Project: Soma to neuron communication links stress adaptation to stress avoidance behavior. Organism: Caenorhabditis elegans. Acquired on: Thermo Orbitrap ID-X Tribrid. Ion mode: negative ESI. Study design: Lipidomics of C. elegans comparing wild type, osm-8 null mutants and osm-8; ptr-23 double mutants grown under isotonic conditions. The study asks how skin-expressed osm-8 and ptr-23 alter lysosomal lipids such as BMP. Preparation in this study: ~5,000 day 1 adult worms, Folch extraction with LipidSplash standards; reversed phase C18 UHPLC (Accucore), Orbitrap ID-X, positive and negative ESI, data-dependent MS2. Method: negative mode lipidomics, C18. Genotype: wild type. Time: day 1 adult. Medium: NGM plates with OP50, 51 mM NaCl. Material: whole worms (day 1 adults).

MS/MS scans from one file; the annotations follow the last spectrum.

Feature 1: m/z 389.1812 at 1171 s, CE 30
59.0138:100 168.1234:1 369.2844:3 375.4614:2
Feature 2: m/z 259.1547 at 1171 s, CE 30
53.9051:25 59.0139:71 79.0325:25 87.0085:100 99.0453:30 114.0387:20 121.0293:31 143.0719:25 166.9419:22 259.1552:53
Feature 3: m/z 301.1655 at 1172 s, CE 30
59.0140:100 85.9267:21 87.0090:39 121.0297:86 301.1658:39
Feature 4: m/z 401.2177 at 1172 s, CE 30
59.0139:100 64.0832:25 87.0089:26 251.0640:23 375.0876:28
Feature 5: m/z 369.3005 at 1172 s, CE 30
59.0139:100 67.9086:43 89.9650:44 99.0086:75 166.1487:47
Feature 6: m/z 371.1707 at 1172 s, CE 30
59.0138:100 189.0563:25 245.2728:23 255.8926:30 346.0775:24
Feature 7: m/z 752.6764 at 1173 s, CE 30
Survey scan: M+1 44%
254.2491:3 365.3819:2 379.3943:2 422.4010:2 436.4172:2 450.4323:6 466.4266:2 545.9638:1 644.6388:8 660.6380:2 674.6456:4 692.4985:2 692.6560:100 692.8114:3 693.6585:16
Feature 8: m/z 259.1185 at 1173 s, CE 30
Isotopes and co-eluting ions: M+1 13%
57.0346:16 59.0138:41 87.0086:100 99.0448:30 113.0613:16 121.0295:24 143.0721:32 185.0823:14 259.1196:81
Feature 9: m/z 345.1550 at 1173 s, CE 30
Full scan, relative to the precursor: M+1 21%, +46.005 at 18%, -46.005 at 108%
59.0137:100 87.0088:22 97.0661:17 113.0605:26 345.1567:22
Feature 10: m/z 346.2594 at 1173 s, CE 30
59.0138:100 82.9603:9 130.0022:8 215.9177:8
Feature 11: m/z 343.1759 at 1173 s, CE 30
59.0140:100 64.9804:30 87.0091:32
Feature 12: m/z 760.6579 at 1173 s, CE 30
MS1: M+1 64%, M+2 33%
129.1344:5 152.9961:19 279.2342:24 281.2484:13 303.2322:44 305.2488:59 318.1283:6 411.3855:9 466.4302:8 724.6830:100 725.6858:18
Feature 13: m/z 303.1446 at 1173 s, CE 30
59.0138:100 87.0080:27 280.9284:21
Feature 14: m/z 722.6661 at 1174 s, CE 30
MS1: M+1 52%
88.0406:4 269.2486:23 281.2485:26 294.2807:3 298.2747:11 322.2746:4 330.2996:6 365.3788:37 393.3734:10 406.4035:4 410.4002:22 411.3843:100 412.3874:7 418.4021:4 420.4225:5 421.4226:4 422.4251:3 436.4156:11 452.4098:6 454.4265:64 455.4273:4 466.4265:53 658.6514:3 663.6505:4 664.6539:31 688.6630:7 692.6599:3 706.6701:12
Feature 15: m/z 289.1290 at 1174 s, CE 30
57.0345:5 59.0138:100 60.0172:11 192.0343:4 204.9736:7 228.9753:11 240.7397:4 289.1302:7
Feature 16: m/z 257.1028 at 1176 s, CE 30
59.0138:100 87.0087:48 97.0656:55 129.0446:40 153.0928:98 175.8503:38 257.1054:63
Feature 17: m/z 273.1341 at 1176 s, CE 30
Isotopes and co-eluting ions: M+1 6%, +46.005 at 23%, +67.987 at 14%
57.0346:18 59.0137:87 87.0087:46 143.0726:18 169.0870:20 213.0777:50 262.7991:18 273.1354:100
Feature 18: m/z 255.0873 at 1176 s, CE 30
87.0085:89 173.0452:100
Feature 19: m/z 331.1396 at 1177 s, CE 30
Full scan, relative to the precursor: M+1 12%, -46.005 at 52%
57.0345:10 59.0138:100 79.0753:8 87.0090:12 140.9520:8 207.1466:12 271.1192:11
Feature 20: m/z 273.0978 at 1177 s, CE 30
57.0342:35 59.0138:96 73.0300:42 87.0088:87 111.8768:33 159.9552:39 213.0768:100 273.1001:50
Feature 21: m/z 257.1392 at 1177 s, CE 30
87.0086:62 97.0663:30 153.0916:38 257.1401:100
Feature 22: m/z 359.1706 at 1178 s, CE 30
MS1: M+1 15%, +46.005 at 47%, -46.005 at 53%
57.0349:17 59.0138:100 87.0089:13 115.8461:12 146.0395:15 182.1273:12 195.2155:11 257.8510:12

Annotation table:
1 (389.1812): Ion formula C18H29O9-; adduct and structure open.
Assigned peaks: 59.0138: C2H3O2-
2 (259.1547): Ion formula C13H23O5-; adduct and structure open.
Assigned peaks: 259.1552: C13H23O5- (precursor); 143.0719: C7H11O3-; 121.0293: C7H5O2-; 99.0453: C5H7O2-; 87.0085: C3H3O3-; 59.0139: C2H3O2-
3 (301.1655): Ion formula C15H25O6-; adduct and structure open.
Assigned peaks: 301.1658: C15H25O6- (precursor); 121.0297: C7H5O2-; 87.0090: C3H3O3-; 59.0140: C2H3O2-
4 (401.2177): Ion formula C20H33O8-; adduct and structure open.
Assigned peaks: 87.0089: C3H3O3-; 59.0139: C2H3O2-
5 (369.3005): Ion formula C22H41O4-; adduct and structure open.
Assigned peaks: 99.0086: C4H3O3-; 59.0139: C2H3O2-
6 (371.1707): Ion formula C18H27O8-; adduct and structure open.
Assigned peaks: 189.0563: C11H9O3-; 59.0138: C2H3O2-
7 (752.6764): Likely formula C44H87NO4 ([M+CH3COO]-, ion C46H90NO6-).
Assigned peaks: 692.6560: C44H86NO4-; 450.4323: C29H56NO2-
8 (259.1185): Ion formula C12H19O6-; adduct and structure open.
Assigned peaks: 259.1196: C12H19O6- (precursor); 185.0823: C9H13O4-; 143.0721: C7H11O3-; 121.0295: C7H5O2-; 113.0613: C6H9O2-; 99.0448: C5H7O2-; 87.0086: C3H3O3-; 59.0138: C2H3O2-; 57.0346: C3H5O-
9 (345.1550): Ion formula C16H25O8-; adduct and structure open.
Assigned peaks: 345.1567: C16H25O8- (precursor); 113.0605: C6H9O2-; 97.0661: C6H9O-; 87.0088: C3H3O3-; 59.0137: C2H3O2-
10 (346.2594): Ion formula C18H36NO5-; adduct and structure open.
Assigned peaks: 59.0138: C2H3O2-
11 (343.1759): Ion formula C17H27O7-; adduct and structure open.
Assigned peaks: 87.0091: C3H3O3-; 59.0140: C2H3O2-
12 (760.6579): No confident match or formula.
13 (303.1446): Ion formula C14H23O7-; adduct and structure open.
Assigned peaks: 87.0080: C3H3O3-; 59.0138: C2H3O2-
14 (722.6661): Lipid Cer 45:1;O4 (C45H89NO5, [M-H]-); chains and positions are not fixed.
Assigned peaks: 466.4265: C29H56NO3-; 454.4265: C28H56NO3-; 452.4098: C28H54NO3-; 436.4156: C28H54NO2-; 411.3843: C26H51O3-; 410.4002: C26H52NO2-; 393.3734: C26H49O2-; 365.3788: C25H49O-; 322.2746: C20H36NO2-; 298.2747: C18H36NO2-; 281.2485: C18H33O2-; 269.2486: C17H33O2-
15 (289.1290): Ion formula C13H21O7-; adduct and structure open. Another ion of the same compound would help confirm this.
Assigned peaks: 289.1302: C13H21O7- (precursor); 59.0138: C2H3O2-; 57.0345: C3H5O-
16 (257.1028): Ion formula C12H17O6-; adduct and structure open.
Assigned peaks: 257.1054: C12H17O6- (precursor); 153.0928: C9H13O2-; 97.0656: C6H9O-; 87.0087: C3H3O3-; 59.0138: C2H3O2-
17 (273.1341): Ion formula C13H21O6-; adduct and structure open.
Assigned peaks: 273.1354: C13H21O6- (precursor); 213.0777: C10H13O5-; 169.0870: C9H13O3-; 87.0087: C3H3O3-; 59.0137: C2H3O2-; 57.0346: C3H5O-
18 (255.0873): Ion formula C12H15O6-; adduct and structure open.
Assigned peaks: 173.0452: C7H9O5-; 87.0085: C3H3O3-
19 (331.1396): Ion formula C15H23O8-; adduct and structure open.
Assigned peaks: 271.1192: C13H19O6-; 87.0090: C3H3O3-; 59.0138: C2H3O2-; 57.0345: C3H5O-
20 (273.0978): Ion formula C12H17O7-; adduct and structure open.
Assigned peaks: 273.1001: C12H17O7- (precursor); 213.0768: C10H13O5-; 87.0088: C3H3O3-; 73.0300: C3H5O2-; 59.0138: C2H3O2-; 57.0342: C3H5O-
21 (257.1392): Ion formula C13H21O5-; adduct and structure open.
Assigned peaks: 257.1401: C13H21O5- (precursor); 153.0916: C9H13O2-; 97.0663: C6H9O-; 87.0086: C3H3O3-
22 (359.1706): Ion formula C17H27O8-; adduct and structure open.
Assigned peaks: 87.0089: C3H3O3-; 59.0138: C2H3O2-; 57.0349: C3H5O-
